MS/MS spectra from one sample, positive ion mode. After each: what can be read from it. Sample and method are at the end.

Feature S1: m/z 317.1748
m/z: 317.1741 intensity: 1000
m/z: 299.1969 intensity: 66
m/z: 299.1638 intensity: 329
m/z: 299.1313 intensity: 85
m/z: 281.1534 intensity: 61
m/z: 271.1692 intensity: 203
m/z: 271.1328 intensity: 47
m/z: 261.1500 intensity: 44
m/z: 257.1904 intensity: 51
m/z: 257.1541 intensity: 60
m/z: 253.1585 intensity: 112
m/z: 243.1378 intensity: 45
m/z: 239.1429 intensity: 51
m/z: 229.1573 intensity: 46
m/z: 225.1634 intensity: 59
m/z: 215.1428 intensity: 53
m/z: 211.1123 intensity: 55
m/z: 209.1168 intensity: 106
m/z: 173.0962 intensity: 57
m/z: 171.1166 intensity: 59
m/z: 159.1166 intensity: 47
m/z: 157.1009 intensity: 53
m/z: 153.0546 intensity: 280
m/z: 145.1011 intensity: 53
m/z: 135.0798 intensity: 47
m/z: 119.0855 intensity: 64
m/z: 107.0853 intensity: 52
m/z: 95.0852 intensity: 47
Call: The ion is C19H25O4+. Confidence 1.00. Eluted at 423 s.
Fragment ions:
95.0852 = C7H11+
107.0853 = C8H11+
119.0855 = C9H11+ (C10H14O4 lost)
135.0798 = C9H11O+ (C10H14O3 lost)
145.1011 = C11H13+ (C8H12O4 lost)
153.0546 = C8H9O3+ (C11H16O lost)
157.1009 = C12H13+ (C7H12O4 lost)
159.1166 = C12H15+ (C7H10O4 lost)
171.1166 = C13H15+ (C6H10O4 lost)
173.0962 = C12H13O+ (C7H12O3 lost)
209.1168 = C12H17O3+ (C7H8O lost)
211.1123 = C15H15O+ (C4H10O3 lost)
215.1428 = C15H19O+ (C4H6O3 lost)
225.1634 = C17H21+ (C2H4O4 lost)
239.1429 = C17H19O+ (C2H6O3 lost)
243.1378 = C16H19O2+ (C3H6O2 lost)
253.1585 = C18H21O+ (CH2O2 + H2O lost)
257.1541 = C17H21O2+ (C2H4O2 lost)
271.1328 = C17H19O3+ (C2H6O lost)
271.1692 = C18H23O2+ (CH2O2 lost)
281.1534 = C19H21O2+ (2 H2O lost)
299.1638 = C19H23O3+ (H2O lost)
317.1741 = precursor

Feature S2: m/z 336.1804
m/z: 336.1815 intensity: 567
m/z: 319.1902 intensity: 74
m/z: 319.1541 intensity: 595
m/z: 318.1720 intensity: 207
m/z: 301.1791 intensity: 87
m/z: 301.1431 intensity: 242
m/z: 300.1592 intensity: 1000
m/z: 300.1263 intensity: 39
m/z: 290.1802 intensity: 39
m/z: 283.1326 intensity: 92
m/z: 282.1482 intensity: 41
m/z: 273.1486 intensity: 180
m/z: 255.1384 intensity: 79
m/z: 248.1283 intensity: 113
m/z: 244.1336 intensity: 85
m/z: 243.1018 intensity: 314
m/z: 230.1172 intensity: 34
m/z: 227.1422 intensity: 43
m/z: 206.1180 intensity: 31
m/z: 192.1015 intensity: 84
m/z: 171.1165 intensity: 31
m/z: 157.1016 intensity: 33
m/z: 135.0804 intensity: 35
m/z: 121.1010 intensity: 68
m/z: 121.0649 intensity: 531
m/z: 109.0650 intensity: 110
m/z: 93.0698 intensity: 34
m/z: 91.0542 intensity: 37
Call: The ion is C18H26NO5+. Confidence 1.00. Eluted at 423 s.
Fragment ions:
109.0650 = C7H9O+
121.0649 = C8H9O+
121.1010 = C9H13+
192.1015 = C11H14NO2+ (C7H12O3 lost)
227.1422 = C16H19O+ (C2H7NO4 lost)
243.1018 = C15H15O3+ (C3H11NO2 lost)
244.1336 = C15H18NO2+ (C3H8O3 lost)
248.1283 = C14H18NO3+ (C4H8O2 lost)
255.1384 = C17H19O2+ (CH7NO3 lost)
273.1486 = C17H21O3+ (CH5NO2 lost)
282.1482 = C18H20NO2+ (3 H2O lost)
283.1326 = C18H19O3+ (2 H2O + NH3 lost)
300.1592 = C18H22NO3+ (2 H2O lost)
301.1431 = C18H21O4+ (H2O + NH3 lost)
319.1541 = C18H23O5+ (NH3 lost)
336.1815 = precursor

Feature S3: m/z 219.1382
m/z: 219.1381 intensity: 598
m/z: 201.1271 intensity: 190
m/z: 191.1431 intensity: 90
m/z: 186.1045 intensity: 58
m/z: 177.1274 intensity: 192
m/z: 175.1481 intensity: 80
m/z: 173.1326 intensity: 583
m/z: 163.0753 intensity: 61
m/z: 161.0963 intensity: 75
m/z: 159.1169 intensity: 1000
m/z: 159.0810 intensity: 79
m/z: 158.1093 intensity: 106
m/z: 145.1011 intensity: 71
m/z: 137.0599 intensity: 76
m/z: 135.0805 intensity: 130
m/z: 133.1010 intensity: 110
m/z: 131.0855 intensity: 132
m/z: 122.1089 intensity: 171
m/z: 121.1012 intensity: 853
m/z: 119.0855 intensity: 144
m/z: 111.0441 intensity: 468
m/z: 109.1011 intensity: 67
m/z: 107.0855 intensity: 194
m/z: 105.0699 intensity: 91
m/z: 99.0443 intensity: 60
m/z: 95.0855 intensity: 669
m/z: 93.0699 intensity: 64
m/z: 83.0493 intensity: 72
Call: The ion is C14H19O2+. Confidence 0.99. Eluted at 425 s.
Fragment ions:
83.0493 = C5H7O+ (C9H12O lost)
93.0699 = C7H9+ (C7H10O2 lost)
95.0855 = C7H11+ (C7H8O2 lost)
99.0443 = C5H7O2+ (C9H12 lost)
105.0699 = C8H9+ (C6H10O2 lost)
107.0855 = C8H11+ (C6H8O2 lost)
109.1011 = C8H13+ (C6H6O2 lost)
111.0441 = C6H7O2+ (C8H12 lost)
119.0855 = C9H11+ (C5H8O2 lost)
121.1012 = C9H13+ (C5H6O2 lost)
131.0855 = C10H11+ (C4H8O2 lost)
133.1010 = C10H13+ (C4H6O2 lost)
135.0805 = C9H11O+ (C5H8O lost)
137.0599 = C8H9O2+ (C6H10 lost)
145.1011 = C11H13+ (C3H6O2 lost)
158.1093 = C12H14+•
159.0810 = C11H11O+ (C3H8O lost)
159.1169 = C12H15+ (C2H4O2 lost)
161.0963 = C11H13O+ (C3H6O lost)
163.0753 = C10H11O2+ (C4H8 lost)
173.1326 = C13H17+ (CH2O2 lost)
175.1481 = C13H19+ (CO2 lost)
177.1274 = C12H17O+ (C2H2O lost)
191.1431 = C13H19O+ (CO lost)
201.1271 = C14H17O+ (H2O lost)
219.1381 = precursor

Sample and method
Source given for the study: environmental samples
Acquired on: Q Exactive
Study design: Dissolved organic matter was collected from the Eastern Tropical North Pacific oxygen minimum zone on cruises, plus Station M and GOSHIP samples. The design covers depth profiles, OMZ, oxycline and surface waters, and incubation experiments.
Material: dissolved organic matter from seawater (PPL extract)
Extract: solid phase extraction (PPL), methanol
Method: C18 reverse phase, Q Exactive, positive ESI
Title: Lab ETNP 2017 and 2018
Tags: DOM, marine metabolomes
